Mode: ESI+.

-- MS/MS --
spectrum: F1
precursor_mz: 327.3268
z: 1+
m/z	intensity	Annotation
96.090	4
101.060	4
103.073	4
111.114	7
117.088	10
121.101	4	C9H13+
125.098	4
125.129	4
137.130	5	C10H17+
139.981	4
167.138	5
183.167	5
191.174	5
193.197	4
205.197	4
215.200	5	C13H27O2+
243.220	4
247.246	4
249.257	4
267.264	14	C18H35O+ loss of C3H8O
283.260	4
284.269	4
285.221	4
285.278	100	C18H37O2+ loss of C3H6
286.282	25
287.286	5
303.288	21
304.292	5
-> Composition C21H43O2+; not identified further. (p = 0.95). RT 1.2 min.
Structure candidates for C21H42O2 [M+H]+, most likely first: 0.18 propyl octadecanoate, CCCCCCCCCCCCCCCCCC(=O)OCCC; 0.09 propan-2-yl octadecanoate, CCCCCCCCCCCCCCCCCC(=O)OC(C)C; 0.05 Pentadecyl hexanoate, CCCCCCCCCCCCCCCOC(=O)CCCCC; 0.68 other

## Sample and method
Source: Homo sapiens
Mass spectrometer: maXis
Preparation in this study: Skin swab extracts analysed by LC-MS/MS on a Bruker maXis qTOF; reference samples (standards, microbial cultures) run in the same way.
Sample: material: skin swab
Data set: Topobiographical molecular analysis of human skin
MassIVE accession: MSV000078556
